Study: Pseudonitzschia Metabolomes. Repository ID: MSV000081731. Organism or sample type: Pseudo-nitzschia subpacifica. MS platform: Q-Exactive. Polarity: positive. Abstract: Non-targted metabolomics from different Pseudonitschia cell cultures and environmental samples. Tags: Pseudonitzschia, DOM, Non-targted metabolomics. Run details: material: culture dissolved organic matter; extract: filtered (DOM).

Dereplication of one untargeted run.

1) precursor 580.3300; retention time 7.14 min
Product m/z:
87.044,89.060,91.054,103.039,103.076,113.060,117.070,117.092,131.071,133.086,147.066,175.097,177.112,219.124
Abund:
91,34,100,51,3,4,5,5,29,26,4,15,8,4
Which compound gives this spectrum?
Ion C27H50NO12+, likely [M+NH4]+ of C27H46O12; structure open.
Candidates for C27H46O12 [M+NH4]+, with the chance of each: O=C(O)COCCOCCOCCOCCOCCOCCOCCOCCOCCOCc1ccccc1 48%; O=C(COCCOCCOCCOCCOCCOCCOCCOCCOCCO)OCc1ccccc1 (in silico) 5%; not listed 47%
Peak assignments: m/z 87.044 C4H7O2+; m/z 89.060 C4H9O2+; m/z 91.054 C7H7+; m/z 103.039 C4H7O3+; m/z 113.060 C6H9O2+; m/z 117.070 C9H9+; m/z 117.092 C6H13O2+; m/z 131.071 C6H11O3+; m/z 133.086 C6H13O3+; m/z 147.066 C6H11O4+; m/z 175.097 C8H15O4+; m/z 177.112 C8H17O4+; m/z 219.124 C10H19O5+

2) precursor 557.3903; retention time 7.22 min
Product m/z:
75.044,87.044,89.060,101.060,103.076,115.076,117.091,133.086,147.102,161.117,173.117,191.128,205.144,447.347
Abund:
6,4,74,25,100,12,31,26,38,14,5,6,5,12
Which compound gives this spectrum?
Ion C27H57O11+, likely [M+H]+ of C27H56O11; structure open. Class: Organooxygen compounds.
Peak assignments: m/z 75.044 C3H7O2+; m/z 87.044 C4H7O2+; m/z 89.060 C4H9O2+; m/z 101.060 C5H9O2+; m/z 103.076 C5H11O2+; m/z 115.076 C6H11O2+; m/z 117.091 C6H13O2+; m/z 133.086 C6H13O3+; m/z 147.102 C7H15O3+; m/z 161.117 C8H17O3+; m/z 173.117 C9H17O3+; m/z 191.128 C9H19O4+; m/z 205.144 C10H21O4+

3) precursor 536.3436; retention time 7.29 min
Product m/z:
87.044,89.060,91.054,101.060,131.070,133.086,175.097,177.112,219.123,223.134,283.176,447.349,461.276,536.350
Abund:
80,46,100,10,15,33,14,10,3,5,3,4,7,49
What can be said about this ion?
Ion C26H50NO10+, likely [M+NH4]+ of C26H46O10; structure open.
Candidates for C26H46O10 [M+NH4]+, with the chance of each: OCCOCCOCCOCCOCCOCCOCCOCCOCCCOCc1ccccc1 21%; OCCOCCOCCOCCOCCOCCOCCOCCOCCOCCc1ccccc1 5%; COCCOCCOCCOCCOCCOCCOCCOCCOCCOCc1ccccc1 3%; not listed 71%
Peak assignments: m/z 87.044 C4H7O2+; m/z 89.060 C4H9O2+; m/z 91.054 C7H7+; m/z 101.060 C5H9O2+; m/z 131.070 C6H11O3+; m/z 133.086 C6H13O3+; m/z 175.097 C8H15O4+; m/z 177.112 C8H17O4+; m/z 223.134 C13H19O3+; m/z 461.276 C23H41O9+ (C3H9NO lost)

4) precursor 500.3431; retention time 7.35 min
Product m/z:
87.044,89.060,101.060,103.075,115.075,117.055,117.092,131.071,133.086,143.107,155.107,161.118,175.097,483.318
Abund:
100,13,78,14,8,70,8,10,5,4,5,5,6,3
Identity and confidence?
Ion C23H50NO10+, likely [M+NH4]+ of C23H46O10; structure open.
Candidates for C23H46O10 [M+NH4]+, with the chance of each: CCCCOCCOCCOCCOCCOCCOCCOCCOCCC(=O)OCC 20%; CCC(C)COCCOCCOCCOCCOCCOCCOCCOCCC(=O)OC 4%; not listed 76%
Peak assignments: m/z 87.044 C4H7O2+; m/z 89.060 C4H9O2+; m/z 101.060 C5H9O2+; m/z 103.075 C5H11O2+; m/z 115.075 C6H11O2+; m/z 117.055 C5H9O3+; m/z 117.092 C6H13O2+; m/z 131.071 C6H11O3+; m/z 133.086 C6H13O3+; m/z 143.107 C8H15O2+; m/z 155.107 C9H15O2+; m/z 161.118 C8H17O3+; m/z 175.097 C8H15O4+

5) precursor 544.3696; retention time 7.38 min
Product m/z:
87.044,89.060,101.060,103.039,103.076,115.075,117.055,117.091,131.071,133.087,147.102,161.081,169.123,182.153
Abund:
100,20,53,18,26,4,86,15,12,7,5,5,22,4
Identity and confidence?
Ion C25H54NO11+, likely [M+NH4]+ of C25H50O11; structure open.
Candidates for C25H50O11 [M+NH4]+, with the chance of each: CCC(C)COCCOCCOCCOCCOCCOCCOCCOCCOCCC(=O)OC 16%; CCCCOCCOCCOCCOCCOCCOCCOCCOCCOCCC(=O)OCC 9%; CCCCCOCCOCCOCCOCCOCCOCCOCCOCCOCCC(=O)OC 3%; not listed 72%
Peak assignments: m/z 87.044 C4H7O2+; m/z 89.060 C4H9O2+; m/z 101.060 C5H9O2+; m/z 103.039 C4H7O3+; m/z 103.076 C5H11O2+; m/z 117.055 C5H9O3+; m/z 117.091 C6H13O2+; m/z 131.071 C6H11O3+; m/z 133.087 C6H13O3+; m/z 147.102 C7H15O3+; m/z 161.081 C7H13O4+; m/z 169.123 C10H17O2+; m/z 182.153 C11H20NO+

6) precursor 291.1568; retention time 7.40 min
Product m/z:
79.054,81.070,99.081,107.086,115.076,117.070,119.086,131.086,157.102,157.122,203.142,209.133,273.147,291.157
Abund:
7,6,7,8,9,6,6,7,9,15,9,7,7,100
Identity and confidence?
Ion C15H24NaO4+, likely [M+Na]+ of C15H24O4; structure open.
Peak assignments: m/z 79.054 C6H7+; m/z 81.070 C6H9+; m/z 99.081 C6H11O+; m/z 107.086 C8H11+; m/z 115.076 C6H11O2+; m/z 117.070 C9H9+; m/z 119.086 C9H11+; m/z 131.086 C10H11+; m/z 157.102 C12H13+; m/z 157.122 C9H17O2+; m/z 203.142 C12H20NaO+ (C3H4O3 lost); m/z 273.147 C15H22NaO3+ (H2O lost); m/z 291.157 C15H24NaO4+ (precursor)

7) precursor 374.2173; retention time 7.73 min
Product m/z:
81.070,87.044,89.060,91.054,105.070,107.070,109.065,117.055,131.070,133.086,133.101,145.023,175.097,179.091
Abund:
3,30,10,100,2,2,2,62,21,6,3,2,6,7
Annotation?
Ion C18H32NO7+, likely [M+NH4]+ of C18H28O7; structure open.
Candidates for C18H28O7 [M+NH4]+, with the chance of each: COC(=O)COCCOCCOCCOCCOCc1ccccc1 8%; O=C(CCOCCOCCOCCOCCO)OCc1ccccc1 8%; O=C(O)CCOCCOCCOCCOCCOCc1ccccc1 8%; not listed 76%
Peak assignments: m/z 87.044 C4H7O2+; m/z 89.060 C4H9O2+; m/z 91.054 C7H7+; m/z 117.055 C5H9O3+; m/z 131.070 C6H11O3+; m/z 133.086 C6H13O3+; m/z 175.097 C8H15O4+; m/z 179.091 C7H15O5+

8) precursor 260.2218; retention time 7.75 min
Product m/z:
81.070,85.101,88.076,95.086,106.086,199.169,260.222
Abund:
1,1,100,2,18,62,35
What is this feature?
Ion C14H30NO3+, likely [M+H]+ of C14H29NO3; structure open.
Candidates for C14H29NO3 [M+H]+, with the chance of each: N,N-bis(2-hydroxyethyl)decanamide, CCCCCCCCCC(=O)N(CCO)CCO 30%; 2-(2-hydroxyethylamino)ethyl decanoate, CCCCCCCCCC(=O)OCCNCCO 9%; not listed 61%
Peak assignments: m/z 88.076 C4H10NO+; m/z 106.086 C4H12NO2+; m/z 199.169 C12H23O2+ (C2H7NO lost); m/z 260.222 C14H30NO3+ (precursor)
